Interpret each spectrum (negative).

{"title": "S1", "precursor": 682.5986, "precursor_charge": "1-", "ions": {"254.2489": [0.042, "C16H32NO-"], "309.3165": [0.040, "C21H41O-"], "355.3216": 0.033, "380.3537": [0.070, "C24H46NO2-"], "574.5567": [0.052, "C38H72NO2-"], "604.5693": 0.033, "622.5782": [1.000, "C39H76NO4- (C2H4O2 lost)"], "623.5815": 0.118}}
Interpretation: Ion formula C41H80NO6-; adduct and structure open. Elutes at 17.2 min. Collision energy 30.

{"title": "S2", "precursor": 772.5852, "precursor_charge": "1-", "ions": {"140.0121": [0.046, "C2H7NO4P-"], "148.9524": [0.277, "C2NO5P-•"], "253.2174": [0.129, "C16H29O2-"], "267.2327": [0.047, "C17H31O2-"], "281.2486": [1.000, "C18H33O2-"], "282.2519": 0.055, "295.2638": [0.055, "C19H35O2-"], "311.2956": [0.313, "C20H39O2-"], "339.3254": 0.050, "508.3375": 0.046, "772.5864": [0.120, "precursor"]}}
Interpretation: Fragments are those of a phosphatidylethanolamine. Mass fits PE 18:1_20:0, C43H84NO8P, as [M-H]-. Elutes at 17.2 min. Collision energy 30.

{"title": "S3", "precursor": 714.5877, "precursor_charge": "1-", "ions": {"76.9958": 0.163, "89.0243": [0.401, "C3H5O3-"], "91.0036": [1.000, "C2H3O4-"], "121.0290": [0.979, "C7H5O2-"], "121.8884": 0.149, "160.1055": 0.176, "622.5759": 0.297, "654.6029": 0.885, "655.6120": 0.212}}
Interpretation: Ion formula C41H80NO8-; adduct and structure open. This ion alone may not settle the call. Elutes at 17.2 min. Collision energy 30.

{"title": "S4", "precursor": 714.6235, "precursor_charge": "1-", "ions": {"323.3307": 0.034, "368.3523": 0.033, "369.3377": [0.164, "C23H45O3-"], "412.3790": [0.097, "C25H50NO3-"], "424.3783": 0.086, "654.6043": [1.000, "C40H80NO5- (C2H4O2 lost)"], "655.6081": 0.146}}
Interpretation: Ion C42H84NO7-, likely [M+CH3COO]- of C40H81NO5; structure open. Class: Sphingolipids. Elutes at 17.3 min. Collision energy 30.

{"title": "S5", "precursor": 622.5775, "precursor_charge": "1-", "ions": {"223.2066": [0.031, "C15H27O-"], "225.2225": [0.015, "C15H29O-"], "236.2385": [0.018, "C16H30N-"], "249.2223": [0.018, "C17H29O-"], "252.2334": [0.018, "C16H30NO-"], "254.2489": [0.072, "C16H32NO-"], "266.2489": [0.017, "C17H32NO-"], "276.2329": [0.011, "C18H30NO-"], "284.2596": [0.031, "C17H34NO2-"], "309.3163": [0.107, "C21H41O-"], "337.3100": 0.042, "354.3376": [0.035, "C22H44NO2-"], "355.3214": [0.064, "C22H43O3-"], "362.3431": [0.018, "C24H44NO-"], "380.3533": [0.138, "C24H46NO2-"], "396.3481": [0.062, "C24H46NO3-"], "398.3637": [0.021, "C24H48NO3-"], "574.5569": [0.091, "C38H72NO2- (CH4O2 lost)"], "590.5526": [0.025, "C38H72NO3- (CH4O lost)"], "592.5676": [0.013, "C38H74NO3- (CH2O lost)"], "604.5674": [0.049, "C39H74NO3- (H2O lost)"], "622.5778": [1.000, "precursor"]}}
Interpretation: Ion formula C39H76NO4-; adduct and structure open. Possibly an in-source product of S3. Elutes at 17.3 min. Collision energy 30.

{"title": "S6", "precursor": 654.6043, "precursor_charge": "1-", "ions": {"88.0403": [0.013, "C3H6NO2-"], "241.2171": [0.054, "C15H29O2-"], "253.2173": [0.063, "C16H29O2-"], "266.2501": 0.011, "270.2431": [0.035, "C16H32NO2-"], "294.2449": 0.009, "302.2690": 0.014, "323.3319": [0.094, "C22H43O-"], "351.3261": [0.023, "C23H43O2-"], "364.3587": [0.010, "C24H46NO-"], "368.3525": [0.057, "C23H46NO2-"], "369.3372": [0.256, "C23H45O3-"], "370.3405": 0.016, "394.3685": [0.031, "C25H48NO2-"], "410.3660": 0.017, "412.3795": [0.172, "C25H50NO3-"], "413.3841": 0.012, "424.3793": [0.124, "C26H50NO3-"], "618.5828": [0.019, "C40H76NO3- (2 H2O lost)"], "622.5807": 0.010, "636.5929": [0.031, "C40H78NO4- (H2O lost)"], "654.6039": [1.000, "precursor"]}}
Interpretation: Ion formula C40H80NO5-; adduct and structure open. Class: Sphingolipids. Elutes at 17.3 min. Collision energy 30.

{"title": "S7", "precursor": 708.6146, "precursor_charge": "1-", "ions": {"96.9076": 0.043, "100.0160": 0.045, "163.0105": 0.042, "242.7656": 0.043, "554.1940": 0.043, "578.4471": 0.055, "600.5696": 0.051, "648.5944": [1.000, "C41H78NO4- (C2H4O2 lost)"], "649.5974": 0.119}}
Interpretation: Lipid Cer 41:2;O3 (C41H79NO4, [M+CH3COO]-); chains and positions are not fixed. Elutes at 17.4 min. Collision energy 30.

{"title": "S8", "precursor": 888.6687, "precursor_charge": "1-", "ions": {"168.0431": [0.350, "C4H11NO4P-"], "281.2486": [0.210, "C18H33O2-"], "325.3119": [0.106, "C21H41O2-"], "814.6334": [0.063, "C46H89NO8P- (C3H6O2 lost)"], "815.6646": 1.000}}
Interpretation: Lipid: PC 18:1_21:0 (C47H92NO8P, [M+CH3COO]-). Elutes at 17.4 min. Collision energy 30.

{"title": "S9", "precursor": 872.6820, "precursor_charge": "1-", "ions": {"101.0243": [0.411, "C4H5O3-"], "113.0243": [0.221, "C5H5O3-"], "119.0349": [0.399, "C4H7O4-"], "131.0349": [0.041, "C5H7O4-"], "143.0349": [0.054, "C6H7O4-"], "149.0455": 0.034, "161.0456": [0.051, "C6H9O5-"], "179.0560": [0.145, "C6H11O6-"], "225.2213": 0.032, "266.2493": [0.099, "C17H32NO-"], "337.3477": [0.068, "C23H45O-"], "383.3528": [0.073, "C24H47O3-"], "408.3842": [0.114, "C26H50NO2-"], "632.5988": [0.858, "C41H78NO3-"], "633.6030": 0.107, "650.6097": [0.454, "C41H80NO4-"], "651.6141": 0.059, "812.6623": [1.000, "C47H90NO9- (C2H4O2 lost)"], "813.6660": 0.155}}
Interpretation: Ion C49H94NO11-, likely [M+CH3COO]- of C47H91NO9; structure open. Class: Sphingolipids. Elutes at 17.4 min. Collision energy 30.

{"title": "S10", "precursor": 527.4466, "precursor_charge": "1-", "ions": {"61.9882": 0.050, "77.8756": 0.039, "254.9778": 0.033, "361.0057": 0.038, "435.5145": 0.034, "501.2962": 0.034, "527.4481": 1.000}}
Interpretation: Unknown. Elutes at 17.5 min. Collision energy 30.

{"title": "S11", "precursor": 904.7078, "precursor_charge": "1-", "ions": {"100.9723": 0.041, "101.0243": [0.429, "C4H5O3-"], "113.0241": [0.229, "C5H5O3-"], "119.0350": [0.467, "C4H7O4-"], "143.0353": [0.076, "C6H7O4-"], "161.0459": [0.079, "C6H9O5-"], "179.0562": [0.119, "C6H11O6-"], "279.7055": 0.043, "281.2480": [0.046, "C18H33O2-"], "351.3610": 0.088, "397.3712": [0.120, "C28H47N-•"], "452.4113": [1.000, "C28H54NO3-"], "453.4118": 0.069, "664.6252": [0.060, "C42H82NO4-"], "682.6331": 0.225, "844.6876": [0.651, "C48H94NO10- (C2H4O2 lost)"], "845.6936": 0.125}}
Interpretation: Ion C50H98NO12-, likely [M+CH3COO]- of C48H95NO10; structure open. Elutes at 17.5 min. Collision energy 30.

{"title": "S12", "precursor": 760.5856, "precursor_charge": "1-", "ions": {"140.0119": [0.087, "C2H7NO4P-"], "162.0207": 0.035, "196.0373": [0.054, "C5H11NO5P-"], "241.1857": 0.043, "241.2171": [0.906, "C15H29O2-"], "255.2299": 0.058, "269.2485": [1.000, "C17H33O2-"], "283.2644": [0.061, "C18H35O2-"], "297.0383": 0.042, "297.2819": 0.062, "311.2948": [0.367, "C20H39O2-"], "339.3257": 0.354, "500.8937": 0.035, "508.3424": 0.062, "576.9806": 0.035, "595.0486": 0.044, "703.4742": 0.095}}
Interpretation: [M-H]- of PE 37:0, C42H84NO8P (rule-based lipid annotation). Elutes at 17.5 min. Collision energy 30.

{"title": "S13", "precursor": 668.6196, "precursor_charge": "1-", "ions": {"241.2170": [0.050, "C15H29O2-"], "253.2174": [0.064, "C16H29O2-"], "266.2492": 0.010, "270.2431": [0.034, "C16H32NO2-"], "294.2450": 0.016, "302.2711": 0.015, "337.3473": [0.097, "C23H45O-"], "365.3422": [0.024, "C24H45O2-"], "378.3720": 0.013, "382.3683": [0.062, "C24H48NO2-"], "383.3529": [0.258, "C24H47O3-"], "384.3564": 0.019, "408.3836": [0.029, "C26H50NO2-"], "424.3801": [0.019, "C26H50NO3-"], "426.3950": [0.186, "C26H52NO3-"], "427.4001": 0.013, "438.3950": [0.131, "C27H52NO3-"], "439.3994": 0.014, "632.6022": 0.017, "638.6131": 0.010, "650.6134": 0.023, "668.6200": [1.000, "precursor"]}}
Interpretation: Ion formula C41H82NO5-; adduct and structure open. Class: Sphingolipids. Elutes at 17.7 min. Collision energy 30.

{"title": "S14", "precursor": 886.6976, "precursor_charge": "1-", "ions": {"101.0243": [0.395, "C4H5O3-"], "113.0246": [0.208, "C5H5O3-"], "119.0349": [0.377, "C4H7O4-"], "143.0350": [0.068, "C6H7O4-"], "149.0457": 0.037, "161.0456": [0.044, "C6H9O5-"], "179.0568": [0.095, "C6H11O6-"], "225.2240": 0.037, "266.2498": [0.081, "C17H32NO-"], "281.2492": [0.041, "C18H33O2-"], "351.3636": [0.076, "C24H47O-"], "397.3713": 0.052, "422.4011": [0.111, "C27H52NO2-"], "646.6153": [0.780, "C42H80NO3-"], "647.6187": 0.105, "664.6242": [0.373, "C42H82NO4-"], "665.6263": 0.049, "826.6778": [1.000, "C48H92NO9- (C2H4O2 lost)"], "827.6767": 0.179}}
Interpretation: Ion C50H96NO11-, likely [M+CH3COO]- of C48H93NO9; structure open. Class: Sphingolipids. Elutes at 17.7 min. Collision energy 30.

{"title": "S15", "precursor": 856.6875, "precursor_charge": "1-", "ions": {"99.0716": 0.142, "101.0246": [0.428, "C4H5O3-"], "119.0350": [0.379, "C4H7O4-"], "634.6127": [1.000, "C41H80NO3-"], "721.8435": 0.159, "758.0351": 0.143, "796.6738": 0.481}}
Interpretation: Lipid HexCer 41:1;O2 (C47H91NO8, [M+CH3COO]-); chains and positions are not fixed. Elutes at 17.7 min. Collision energy 30.

{"title": "S16", "precursor": 696.6143, "precursor_charge": "1-", "ions": {"254.2487": [0.049, "C16H32NO-"], "323.3324": [0.048, "C22H43O-"], "369.3368": 0.033, "394.3691": [0.072, "C25H48NO2-"], "410.3639": 0.032, "588.5723": [0.052, "C39H74NO2-"], "618.5831": 0.032, "636.5941": [1.000, "C40H78NO4- (C2H4O2 lost)"], "637.5973": 0.174}}
Interpretation: Ion formula C42H82NO6-; adduct and structure open. Elutes at 17.7 min. Collision energy 30.

{"title": "S17", "precursor": 606.5820, "precursor_charge": "1-", "ions": {"223.2067": [0.289, "C15H27O-"], "249.2224": [0.216, "C17H29O-"], "254.2489": [0.043, "C16H32NO-"], "321.3164": [0.231, "C22H41O-"], "338.3430": [0.220, "C22H44NO-"], "339.3263": [0.137, "C22H43O2-"], "364.3584": [0.963, "C24H46NO-"], "365.3613": 0.058, "380.3533": [0.167, "C24H46NO2-"], "558.5623": [0.103, "C38H72NO- (CH4O2 lost)"], "574.5571": [0.146, "C38H72NO2- (CH4O lost)"], "576.5729": [0.237, "C38H74NO2- (CH2O lost)"], "606.5834": [1.000, "precursor"]}}
Interpretation: Ion formula C39H76NO3-; adduct and structure open. Class: Sphingolipids. Elutes at 17.7 min. Collision energy 30.

{"title": "S18", "precursor": 712.6083, "precursor_charge": "1-", "ions": {"75.0086": [1.000, "C2H3O3-"], "537.1172": 0.060, "570.9012": 0.072, "636.5931": [0.125, "C40H78NO4- (C2H4O3 lost)"], "671.5836": [0.069, "C40H79O7- (C2H3N lost)"]}}
Interpretation: Ion formula C42H82NO7-; adduct and structure open. This ion alone may not settle the call. Elutes at 17.8 min. Collision energy 30.

{"title": "S19", "precursor": 666.6039, "precursor_charge": "1-", "ions": {"88.0402": [0.057, "C3H6NO2-"], "241.2173": [0.212, "C15H29O2-"], "253.2172": [0.231, "C16H29O2-"], "270.2438": [0.133, "C16H32NO2-"], "294.2438": [0.042, "C18H32NO2-"], "302.2701": [0.064, "C17H36NO3-"], "337.3477": [0.369, "C23H45O-"], "365.3424": [0.085, "C24H45O2-"], "378.3745": 0.038, "382.3690": [0.231, "C24H48NO2-"], "383.3529": [1.000, "C24H47O3-"], "384.3564": 0.081, "390.3736": 0.037, "408.3846": [0.119, "C26H50NO2-"], "424.3796": [0.057, "C26H50NO3-"], "426.3952": [0.656, "C26H52NO3-"], "427.3983": 0.051, "438.3951": [0.510, "C27H52NO3-"], "439.3976": 0.042, "632.5989": 0.072, "636.5953": [0.042, "C40H78NO4- (CH2O lost)"], "650.6094": 0.110}}
Interpretation: Ion formula C41H80NO5-; adduct and structure open. Elutes at 17.9 min. Collision energy 30.

{"title": "S20", "precursor": 786.6011, "precursor_charge": "1-", "ions": {"140.0117": [0.041, "C2H7NO4P-"], "267.2329": [1.000, "C17H31O2-"], "268.2367": 0.040, "281.2495": 0.039, "295.2642": [0.161, "C19H35O2-"], "311.2969": 0.052, "339.3268": [0.344, "C22H43O2-"], "536.3711": [0.045, "C27H55NO7P-"], "786.6024": [0.141, "precursor"]}}
Interpretation: Level 3: PE 17:1_22:0 | C44H86NO8P | [M-H]-. Chain lengths come from the fragments; sn-positions and double-bond positions are open. Elutes at 17.9 min. Collision energy 30.

{"title": "S21", "precursor": 902.6844, "precursor_charge": "1-", "ions": {"168.0431": [0.345, "C4H11NO4P-"], "281.2486": [0.225, "C18H33O2-"], "339.3269": [0.110, "C22H43O2-"], "828.6494": [0.067, "C47H91NO8P- (C3H6O2 lost)"], "829.6806": 1.000}}
Interpretation: Lipid: PC 18:1_22:0 (C48H94NO8P, [M+CH3COO]-). Chain lengths come from the fragments; sn-positions and double-bond positions are open. Elutes at 18.0 min. Collision energy 30.

{"title": "S22", "precursor": 651.6046, "precursor_charge": "1-", "ions": {"325.3232": [0.152, "C20H41N2O-"], "591.5839": [1.000, "C38H75N2O2- (C2H4O2 lost)"], "592.5854": 0.101, "651.6059": [0.057, "precursor"]}}
Interpretation: Ion C40H79N2O4-, likely [M+CH3COO]- of C38H76N2O2; structure open. Elutes at 18.0 min. Collision energy 30.
Ranked candidates for C38H76N2O2 [M+CH3COO]-: 0.31 CCCCCCCCCCCCCCCCCC(=O)NCCNC(=O)CCCCCCCCCCCCCCCCC; 0.69 something else

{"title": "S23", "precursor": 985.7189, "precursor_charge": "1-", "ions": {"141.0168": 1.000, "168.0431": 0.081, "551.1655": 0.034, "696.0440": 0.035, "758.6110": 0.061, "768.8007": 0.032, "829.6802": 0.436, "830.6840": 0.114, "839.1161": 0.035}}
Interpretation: No confident match or formula. Elutes at 18.0 min. Collision energy 30.

{"title": "S24", "precursor": 918.7245, "precursor_charge": "1-", "ions": {"101.0243": [0.606, "C4H5O3-"], "113.0242": [0.301, "C5H5O3-"], "119.0350": [0.667, "C4H7O4-"], "131.0345": [0.069, "C5H7O4-"], "143.0349": [0.072, "C6H7O4-"], "149.0460": [0.076, "C5H9O5-"], "154.9397": 0.083, "161.0459": [0.150, "C6H9O5-"], "179.0560": [0.268, "C6H11O6-"], "289.3388": 0.064, "357.3666": 0.074, "411.3871": [0.131, "C29H49N-•"], "420.1231": 0.063, "438.3947": [0.665, "C27H52NO3-"], "466.4255": [1.000, "C29H56NO3-"], "696.6563": 0.270, "858.7015": [0.950, "C49H96NO10- (C2H4O2 lost)"], "859.7064": 0.188}}
Interpretation: Ion C51H100NO12-, likely [M+CH3COO]- of C49H97NO10; structure open. Elutes at 18.0 min. Collision energy 30.

{"title": "S25", "precursor": 812.6168, "precursor_charge": "1-", "ions": {"140.0121": [0.043, "C2H7NO4P-"], "246.8854": 0.049, "265.2178": [0.075, "C17H29O2-"], "279.2332": [1.000, "C18H31O2-"], "280.2360": 0.062, "281.2475": 0.101, "353.3413": 0.265, "537.1879": 0.053, "549.8906": 0.043, "770.3084": 0.047, "812.6161": [0.082, "precursor"]}}
Interpretation: Head-group and chain ions give phosphatidylethanolamine: PE 18:2_23:0, C46H88NO8P, [M-H]-. Elutes at 18.0 min. Collision energy 30.

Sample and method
Instrument: Thermo Orbitrap ID-X Tribrid
Sample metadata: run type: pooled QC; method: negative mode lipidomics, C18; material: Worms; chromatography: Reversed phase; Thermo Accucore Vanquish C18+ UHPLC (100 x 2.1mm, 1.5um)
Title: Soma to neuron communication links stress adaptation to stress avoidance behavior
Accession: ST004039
